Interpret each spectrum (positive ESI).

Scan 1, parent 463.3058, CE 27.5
55.0551 : 22 [C4H7+]
67.0551 : 81 [C5H7+]
69.0707 : 26 [C5H9+]
79.0550 : 50 [C6H7+]
81.0706 : 100 [C6H9+]
83.0862 : 19 [C6H11+]
91.0548 : 31 [C7H7+]
93.0705 : 70 [C7H9+]
95.0861 : 28 [C7H11+]
105.0704 : 17 [C8H9+]
107.0859 : 37 [C8H11+]
121.1015 : 19 [C9H13+]
131.0856 : 13 [C10H11+]
133.1014 : 15 [C10H13+]
149.1326 : 41 [C11H17+]
159.1169 : 17 [C12H15+]
195.1382 : 20 [C12H19O2+]
463.3055 : 68 [C27H43O6+ (precursor)]
What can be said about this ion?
Composition C27H43O6+; not identified further.

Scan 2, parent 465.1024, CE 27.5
61.0293 : 6 [C2H5O2+]
68.9979 : 1
69.0342 : 1 [C4H5O+]
73.0292 : 2 [C3H5O2+]
85.0291 : 5 [C4H5O2+]
91.0395 : 4 [C3H7O3+]
97.0290 : 3 [C5H5O2+]
111.0079 : 1 [C5H3O3+]
127.0392 : 1 [C6H7O3+]
137.0234 : 4 [C7H5O3+]
153.0184 : 6 [C7H5O4+]
165.0182 : 2 [C8H5O4+]
201.0547 : 2 [C12H9O3+]
229.0498 : 6 [C13H9O4+]
257.0444 : 3 [C14H9O5+]
285.0403 : 1 [C15H9O6+]
303.0500 : 100 [C15H11O7+]
304.0530 : 1
Identity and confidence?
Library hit: Hyperoside; C21H20O12; [M+H]+; O=c1c(OC2OC(CO)C(O)C(O)C2O)c(-c2ccc(O)c(O)c2)oc2cc(O)cc(O)c12. Ambiguous: Isoquercitroside (O=c1c(OC2OC(C(O)CO)C(O)C2O)c(-c2ccc(O)c(O)c2)oc2cc(O)cc(O)c12) fits too. Belongs to Phenylpropanoids and polyketides / Flavonoids.

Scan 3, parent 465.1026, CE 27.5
57.0342 : 1 [C3H5O+]
61.0291 : 1 [C2H5O2+]
69.0343 : 3 [C4H5O+]
70.0881 : 1
81.0343 : 2 [C5H5O+]
85.0291 : 10 [C4H5O2+]
97.0288 : 3 [C5H5O2+]
109.0286 : 1 [C6H5O2+]
121.0286 : 1 [C7H5O2+]
127.0396 : 2 [C6H7O3+]
137.0236 : 5 [C7H5O3+]
145.0496 : 1 [C6H9O4+]
153.0182 : 5 [C7H5O4+]
165.0182 : 2 [C8H5O4+]
201.0545 : 2 [C12H9O3+]
229.0495 : 6 [C13H9O4+]
257.0451 : 3 [C14H9O5+]
303.0498 : 100 [C15H11O7+]
Identity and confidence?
C21H20O12, seen as [M+H]+. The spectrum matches Hyperoside, O=c1c(OC2OC(CO)C(O)C(O)C2O)c(-c2ccc(O)c(O)c2)oc2cc(O)cc(O)c12 (MSI level 2). The spectrum does not separate it from Isoquercitroside (O=c1c(OC2OC(C(O)CO)C(O)C2O)c(-c2ccc(O)c(O)c2)oc2cc(O)cc(O)c12). Compound class: Phenylpropanoids and polyketides / Flavonoids.

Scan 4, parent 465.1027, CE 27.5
61.0292 : 6 [C2H5O2+]
69.0343 : 1 [C4H5O+]
73.0292 : 1 [C3H5O2+]
85.0290 : 5 [C4H5O2+]
91.0395 : 4 [C3H7O3+]
97.0289 : 3 [C5H5O2+]
121.0284 : 1 [C7H5O2+]
127.0394 : 1 [C6H7O3+]
137.0233 : 4 [C7H5O3+]
153.0182 : 6 [C7H5O4+]
165.0181 : 2 [C8H5O4+]
201.0547 : 2 [C12H9O3+]
229.0496 : 5 [C13H9O4+]
257.0444 : 3 [C14H9O5+]
285.0398 : 1 [C15H9O6+]
303.0498 : 100 [C15H11O7+]
304.0531 : 1
315.0495 : 1
Annotation?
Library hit: Hyperoside; C21H20O12; [M+H]+; O=c1c(OC2OC(CO)C(O)C(O)C2O)c(-c2ccc(O)c(O)c2)oc2cc(O)cc(O)c12. A positional isomer or stereoisomer could give the same spectrum. (Phenylpropanoids and polyketides / Flavonoids).

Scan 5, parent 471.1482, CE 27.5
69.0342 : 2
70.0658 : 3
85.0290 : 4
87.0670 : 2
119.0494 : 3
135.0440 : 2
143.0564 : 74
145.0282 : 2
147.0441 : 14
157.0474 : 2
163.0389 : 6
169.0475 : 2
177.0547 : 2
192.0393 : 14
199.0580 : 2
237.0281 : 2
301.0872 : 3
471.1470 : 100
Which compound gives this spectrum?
Unknown.

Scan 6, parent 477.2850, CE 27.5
55.0551 : 66 [C4H7+]
67.0551 : 48 [C5H7+]
79.0550 : 55 [C6H7+]
81.0706 : 41 [C6H9+]
83.0862 : 29 [C6H11+]
91.0549 : 30 [C7H7+]
93.0705 : 25 [C7H9+]
97.1017 : 51 [C7H13+]
105.0705 : 25 [C8H9+]
107.0497 : 32 [C7H7O+]
107.0860 : 29 [C8H11+]
121.0651 : 28 [C8H9O+]
125.0963 : 39 [C8H13O+]
189.1125 : 24 [C9H17O4+]
367.2268 : 50 [C24H31O3+]
385.2375 : 100 [C24H33O4+ (C3H8O3 lost)]
459.2749 : 54 [C27H39O6+ (H2O lost)]
477.2854 : 36 [C27H41O7+ (precursor)]
What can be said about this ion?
Composition C27H41O7+; not identified further.

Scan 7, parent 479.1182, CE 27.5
69.9987 : 3
70.0658 : 2
85.0291 : 4 [C4H5O2+]
97.0290 : 2 [C5H5O2+]
127.0393 : 2
153.0182 : 8 [C7H5O4+]
163.0387 : 2
191.0340 : 3
201.0550 : 4
205.0499 : 2
229.0495 : 10 [C13H9O4+]
244.0959 : 2
257.0440 : 11 [C14H9O5+]
271.0606 : 3
284.0317 : 2
285.0394 : 11 [C15H9O6+]
302.0417 : 4
317.0655 : 100 [C16H13O7+]
Which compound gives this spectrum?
Formula C22H22O12, ion [M+H]+. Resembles Isorhamnetin-3-O-glucoside (COc1cc(-c2oc3cc(O)cc(O)c3c(=O)c2OC2OC(CO)C(O)C(O)C2O)ccc1O) but not peak for peak; possibly an isomer. Compound class: Flavonoids.

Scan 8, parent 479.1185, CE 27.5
61.0293 : 5 [C2H5O2+]
69.0342 : 1 [C4H5O+]
70.0162 : 2
85.0291 : 5 [C4H5O2+]
91.0395 : 2 [C3H7O3+]
97.0290 : 3 [C5H5O2+]
153.0183 : 8 [C7H5O4+]
228.0419 : 2
229.0498 : 3 [C13H9O4+]
245.0446 : 1 [C13H9O5+]
246.0524 : 2
257.0443 : 2 [C14H9O5+]
273.0396 : 2 [C14H9O6+]
274.0471 : 5
285.0395 : 3 [C15H9O6+]
302.0422 : 14 [C15H10O7+•]
317.0657 : 100 [C16H13O7+]
318.0699 : 2
Best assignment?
Neutral formula C22H22O12 ([M+H]+); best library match Isorhamnetin-3-O-glucoside, SMILES COc1cc(-c2oc3cc(O)cc(O)c3c(=O)c2OC2OC(CO)C(O)C(O)C2O)ccc1O. Regioisomers cannot be ruled out by MS2. (Phenylpropanoids and polyketides > Flavonoids).

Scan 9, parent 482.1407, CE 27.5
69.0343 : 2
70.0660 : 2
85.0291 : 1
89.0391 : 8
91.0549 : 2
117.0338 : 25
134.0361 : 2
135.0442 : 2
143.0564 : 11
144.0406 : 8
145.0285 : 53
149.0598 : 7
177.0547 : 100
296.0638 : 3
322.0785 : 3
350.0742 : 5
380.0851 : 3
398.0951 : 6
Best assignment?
No confident match or formula.

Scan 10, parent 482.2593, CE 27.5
55.0550 : 9 [C4H7+]
67.0550 : 13 [C5H7+]
79.0549 : 11 [C6H7+]
81.0341 : 34 [C5H5O+]
81.0706 : 12 [C6H9+]
83.0862 : 10 [C6H11+]
85.0290 : 15 [C4H5O2+]
91.0547 : 14 [C7H7+]
93.0703 : 12 [C7H9+]
95.0497 : 15 [C6H7O+]
105.0701 : 11 [C8H9+]
136.0759 : 18
143.0565 : 35
157.1013 : 10 [C12H13+]
193.1223 : 27 [C12H17O2+]
211.1325 : 21 [C12H19O3+]
267.1597 : 10
285.1696 : 100 [C15H25O5+]
Annotation?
C21H40NO11+; most likely C21H36O11 as [M+NH4]+. No structure assigned.

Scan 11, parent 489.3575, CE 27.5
55.0551 : 15 [C4H7+]
67.0551 : 72 [C5H7+]
69.0707 : 14 [C5H9+]
79.0549 : 27 [C6H7+]
81.0706 : 35 [C6H9+]
91.0549 : 21 [C7H7+]
93.0704 : 31 [C7H9+]
95.0861 : 28 [C7H11+]
105.0703 : 21 [C8H9+]
107.0860 : 20 [C8H11+]
109.1015 : 45 [C8H13+]
119.0857 : 23 [C9H11+]
121.1015 : 14 [C9H13+]
131.0856 : 13 [C10H11+]
133.1013 : 16 [C10H13+]
145.1011 : 12 [C11H13+]
173.1174 : 13 [C9H17O3+]
489.3579 : 100 [C30H49O5+ (precursor)]
What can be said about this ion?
Composition C30H49O5+; not identified further.

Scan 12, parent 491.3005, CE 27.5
55.0551 : 49 [C4H7+]
67.0551 : 66 [C5H7+]
79.0549 : 62 [C6H7+]
81.0342 : 46 [C5H5O+]
81.0706 : 76 [C6H9+]
83.0863 : 33 [C6H11+]
91.0548 : 100 [C7H7+]
93.0705 : 61 [C7H9+]
95.0496 : 33 [C6H7O+]
95.0862 : 33 [C7H11+]
105.0704 : 58 [C8H9+]
107.0860 : 32 [C8H11+]
117.0702 : 36 [C9H9+]
119.0859 : 39 [C9H11+]
131.0856 : 32 [C10H11+]
267.1594 : 34 [C15H23O4+]
473.2917 : 75 [C28H41O6+ (H2O lost)]
491.3023 : 37 [C28H43O7+ (precursor)]
Which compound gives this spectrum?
Composition C28H43O7+; not identified further.

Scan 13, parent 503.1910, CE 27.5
69.0343 : 10 [C4H5O+]
85.0291 : 18 [C4H5O2+]
91.0547 : 8 [C7H7+]
137.0598 : 100 [C8H9O2+]
161.0598 : 14 [C10H9O2+]
163.0753 : 9 [C10H11O2+]
175.0755 : 35 [C11H11O2+]
199.0753 : 12 [C13H11O2+]
203.0856 : 11 [C16H11+]
219.0808 : 10 [C16H11O+]
231.0804 : 17 [C17H11O+]
251.1069 : 10 [C17H15O2+]
259.0757 : 10 [C18H11O2+]
263.1061 : 9 [C18H15O2+]
279.1013 : 9 [C18H15O3+]
291.1015 : 22 [C19H15O3+]
311.1278 : 23 [C19H19O4+]
323.1278 : 38 [C20H19O4+]
Identity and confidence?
Composition C26H31O10+; not identified further.

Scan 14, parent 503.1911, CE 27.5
69.0343 : 10 [C4H5O+]
85.0291 : 15 [C4H5O2+]
91.0549 : 7 [C7H7+]
97.0289 : 6 [C5H5O2+]
122.0365 : 7
137.0598 : 100 [C8H9O2+]
161.0597 : 11 [C10H9O2+]
163.0755 : 6 [C10H11O2+]
175.0755 : 31 [C11H11O2+]
199.0755 : 12 [C13H11O2+]
203.0855 : 9 [C16H11+]
219.0806 : 6 [C16H11O+]
231.0807 : 11 [C17H11O+]
251.1062 : 7 [C17H15O2+]
259.0753 : 6 [C18H11O2+]
291.1014 : 15 [C19H15O3+]
311.1275 : 15 [C19H19O4+]
323.1276 : 22 [C20H19O4+]
Identity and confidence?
Composition C26H31O10+; not identified further. Likely class: 2-arylbenzofuran flavonoids.

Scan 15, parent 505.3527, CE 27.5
55.0551 : 59 [C4H7+]
67.0551 : 100 [C5H7+]
79.0549 : 50 [C6H7+]
81.0342 : 57 [C5H5O+]
81.0706 : 75 [C6H9+]
83.0862 : 45 [C6H11+]
91.0547 : 40 [C7H7+]
93.0705 : 47 [C7H9+]
95.0861 : 49 [C7H11+]
97.1017 : 51 [C7H13+]
105.0703 : 32 [C8H9+]
107.0860 : 40 [C8H11+]
109.1016 : 46 [C8H13+]
119.0858 : 30 [C9H11+]
125.0963 : 45 [C8H13O+]
189.1122 : 34 [C9H17O4+]
227.1277 : 49 [C12H19O4+]
505.3545 : 48 [C30H49O6+ (precursor)]
What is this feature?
Composition C30H49O6+; not identified further.

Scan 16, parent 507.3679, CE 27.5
55.0550 : 32 [C4H7+]
67.0550 : 100 [C5H7+]
69.0706 : 19 [C5H9+]
79.0549 : 32 [C6H7+]
81.0705 : 75 [C6H9+]
83.0862 : 20 [C6H11+]
91.0548 : 24 [C7H7+]
93.0704 : 43 [C7H9+]
95.0860 : 50 [C7H11+]
105.0703 : 19 [C8H9+]
107.0859 : 31 [C8H11+]
109.1015 : 58 [C8H13+]
121.1014 : 20 [C9H13+]
229.1434 : 28 [C12H21O4+]
261.2213 : 25 [C18H29O+]
335.2583 : 19 [C21H35O3+]
489.3570 : 43 [C30H49O5+ (H2O lost)]
507.3704 : 31 [C30H51O6+ (precursor)]
Annotation?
Composition C30H51O6+; not identified further.

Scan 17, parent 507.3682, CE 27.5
55.0551 : 30 [C4H7+]
67.0550 : 100 [C5H7+]
69.0707 : 20 [C5H9+]
79.0549 : 35 [C6H7+]
81.0705 : 63 [C6H9+]
83.0862 : 20 [C6H11+]
91.0549 : 22 [C7H7+]
93.0704 : 37 [C7H9+]
95.0860 : 45 [C7H11+]
97.1016 : 16 [C7H13+]
107.0859 : 24 [C8H11+]
109.1016 : 58 [C8H13+]
119.0859 : 17 [C9H11+]
121.1014 : 16 [C9H13+]
229.1434 : 27 [C12H21O4+]
261.2214 : 19 [C18H29O+]
489.3572 : 33 [C30H49O5+ (H2O lost)]
507.3680 : 20 [C30H51O6+ (precursor)]
Best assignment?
Composition C30H51O6+; not identified further.

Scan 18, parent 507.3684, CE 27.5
55.0551 : 28 [C4H7+]
67.0551 : 100 [C5H7+]
79.0549 : 30 [C6H7+]
81.0706 : 68 [C6H9+]
83.0863 : 17 [C6H11+]
91.0548 : 19 [C7H7+]
93.0705 : 39 [C7H9+]
95.0861 : 47 [C7H11+]
105.0704 : 17 [C8H9+]
107.0860 : 28 [C8H11+]
109.1016 : 62 [C8H13+]
119.0859 : 20 [C9H11+]
121.1014 : 21 [C9H13+]
229.1437 : 37 [C12H21O4+]
261.2215 : 26 [C18H29O+]
335.2577 : 23 [C21H35O3+]
489.3581 : 46 [C30H49O5+ (H2O lost)]
507.3672 : 32 [C30H51O6+ (precursor)]
What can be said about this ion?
Composition C30H51O6+; not identified further.

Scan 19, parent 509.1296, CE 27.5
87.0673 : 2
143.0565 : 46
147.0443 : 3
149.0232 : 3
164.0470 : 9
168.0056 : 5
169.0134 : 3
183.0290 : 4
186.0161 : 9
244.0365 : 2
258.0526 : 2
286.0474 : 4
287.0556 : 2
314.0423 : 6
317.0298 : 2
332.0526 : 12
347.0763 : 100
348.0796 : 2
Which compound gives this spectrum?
Not annotated.

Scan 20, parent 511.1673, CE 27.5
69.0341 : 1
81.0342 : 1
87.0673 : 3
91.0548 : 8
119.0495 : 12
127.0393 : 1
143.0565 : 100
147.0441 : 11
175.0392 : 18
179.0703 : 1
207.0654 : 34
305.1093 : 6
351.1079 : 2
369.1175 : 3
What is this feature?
No confident match or formula.

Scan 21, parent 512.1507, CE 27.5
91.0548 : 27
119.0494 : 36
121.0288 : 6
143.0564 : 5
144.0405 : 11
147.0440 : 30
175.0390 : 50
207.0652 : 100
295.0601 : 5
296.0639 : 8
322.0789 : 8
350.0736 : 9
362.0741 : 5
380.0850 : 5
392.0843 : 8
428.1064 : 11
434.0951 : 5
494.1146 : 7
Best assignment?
Not annotated.

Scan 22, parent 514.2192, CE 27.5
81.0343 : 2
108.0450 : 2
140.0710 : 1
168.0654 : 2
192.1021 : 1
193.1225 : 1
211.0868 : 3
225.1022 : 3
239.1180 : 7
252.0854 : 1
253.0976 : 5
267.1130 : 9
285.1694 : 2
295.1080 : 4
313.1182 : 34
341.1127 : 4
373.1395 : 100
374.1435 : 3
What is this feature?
Unassigned.

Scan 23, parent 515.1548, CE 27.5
69.0342 : 1
70.0659 : 2
85.0292 : 3
86.0969 : 1
143.0566 : 7
207.0654 : 2
271.0602 : 2
283.0593 : 3
299.0553 : 14 [C16H11O6+]
311.0563 : 5 [C17H11O6+]
313.0946 : 2
323.0551 : 2
324.0628 : 3
325.0700 : 2
335.0926 : 3
338.0799 : 3
353.1022 : 100 [C20H17O6+]
354.1049 : 2
Best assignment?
C26H27O11+; most likely C26H26O11 as [M+H]+. No structure assigned.

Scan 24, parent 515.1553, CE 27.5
81.0705 : 1
85.0292 : 2
91.0547 : 1
137.0598 : 2
143.0565 : 16
163.0395 : 1
207.0647 : 2
283.0607 : 3
299.0551 : 13 [C16H11O6+]
311.0550 : 4 [C17H11O6+]
311.0919 : 1
323.0554 : 2
324.0629 : 3
335.0908 : 5 [C20H15O5+]
337.0708 : 1
338.0780 : 4
353.1019 : 100 [C20H17O6+]
354.1051 : 2
Identity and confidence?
C26H27O11+; most likely C26H26O11 as [M+H]+. No structure assigned.

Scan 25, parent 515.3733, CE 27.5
55.0551 : 14 [C4H7+]
67.0550 : 44 [C5H7+]
69.0707 : 12 [C5H9+]
79.0549 : 37 [C6H7+]
81.0706 : 33 [C6H9+]
91.0548 : 25 [C7H7+]
93.0704 : 42 [C7H9+]
95.0861 : 20 [C7H11+]
105.0703 : 18 [C8H9+]
107.0859 : 22 [C8H11+]
109.1015 : 9 [C8H13+]
119.0858 : 16 [C9H11+]
121.1013 : 12 [C9H13+]
131.0857 : 15 [C10H11+]
135.1169 : 27 [C10H15+]
145.1013 : 15 [C11H13+]
423.3244 : 10
515.3732 : 100 [C32H51O5+ (precursor)]
Identity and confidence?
Composition C32H51O5+; not identified further.

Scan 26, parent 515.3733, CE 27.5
55.0551 : 18 [C4H7+]
67.0551 : 54 [C5H7+]
69.0707 : 15 [C5H9+]
79.0549 : 53 [C6H7+]
81.0706 : 47 [C6H9+]
91.0548 : 32 [C7H7+]
93.0704 : 57 [C7H9+]
95.0860 : 23 [C7H11+]
105.0702 : 19 [C8H9+]
107.0860 : 32 [C8H11+]
109.1015 : 10 [C8H13+]
119.0859 : 15 [C9H11+]
121.1014 : 17 [C9H13+]
131.0858 : 16 [C10H11+]
133.1014 : 11 [C10H13+]
135.1169 : 33 [C10H15+]
145.1013 : 18 [C11H13+]
515.3731 : 100 [C32H51O5+ (precursor)]
What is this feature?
Composition C32H51O5+; not identified further.

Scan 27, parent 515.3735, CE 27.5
55.0551 : 19 [C4H7+]
67.0551 : 59 [C5H7+]
69.0707 : 15 [C5H9+]
79.0549 : 54 [C6H7+]
81.0706 : 42 [C6H9+]
91.0548 : 30 [C7H7+]
93.0704 : 60 [C7H9+]
95.0861 : 26 [C7H11+]
105.0703 : 19 [C8H9+]
107.0860 : 35 [C8H11+]
109.1016 : 12 [C8H13+]
117.0702 : 11 [C9H9+]
119.0859 : 17 [C9H11+]
121.1015 : 18 [C9H13+]
131.0857 : 14 [C10H11+]
135.1170 : 39 [C10H15+]
145.1013 : 17 [C11H13+]
515.3733 : 100 [C32H51O5+ (precursor)]
What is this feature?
Composition C32H51O5+; not identified further.

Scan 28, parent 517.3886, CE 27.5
67.0550 : 31 [C5H7+]
69.0706 : 16 [C5H9+]
79.0549 : 23 [C6H7+]
81.0705 : 32 [C6H9+]
91.0547 : 17 [C7H7+]
93.0704 : 28 [C7H9+]
95.0860 : 27 [C7H11+]
105.0702 : 22 [C8H9+]
107.0858 : 17 [C8H11+]
119.0857 : 23 [C9H11+]
121.1014 : 14 [C9H13+]
131.0855 : 16 [C10H11+]
133.1013 : 17 [C10H13+]
145.1012 : 18 [C11H13+]
159.1169 : 12 [C12H15+]
425.3410 : 13 [C29H45O2+ (C3H8O3 lost)]
499.3788 : 18 [C32H51O4+ (H2O lost)]
517.3887 : 100 [C32H53O5+ (precursor)]
Annotation?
Composition C32H53O5+; not identified further.

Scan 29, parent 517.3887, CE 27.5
55.0551 : 17 [C4H7+]
67.0550 : 30 [C5H7+]
69.0706 : 15 [C5H9+]
79.0549 : 25 [C6H7+]
81.0705 : 38 [C6H9+]
91.0548 : 20 [C7H7+]
93.0704 : 30 [C7H9+]
95.0860 : 29 [C7H11+]
105.0703 : 24 [C8H9+]
107.0859 : 20 [C8H11+]
119.0858 : 26 [C9H11+]
121.1015 : 15 [C9H13+]
131.0856 : 19 [C10H11+]
133.1013 : 18 [C10H13+]
145.1012 : 16 [C11H13+]
425.3414 : 18 [C29H45O2+ (C3H8O3 lost)]
499.3783 : 17 [C32H51O4+ (H2O lost)]
517.3893 : 100 [C32H53O5+ (precursor)]
Identity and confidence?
Composition C32H53O5+; not identified further.

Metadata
Study organism: Wisteria sinensis
Mass spectrometer: Q Exactive
Data set: Reference metabolome of Wisteria sinensis, several tissues, redundant spectra removed
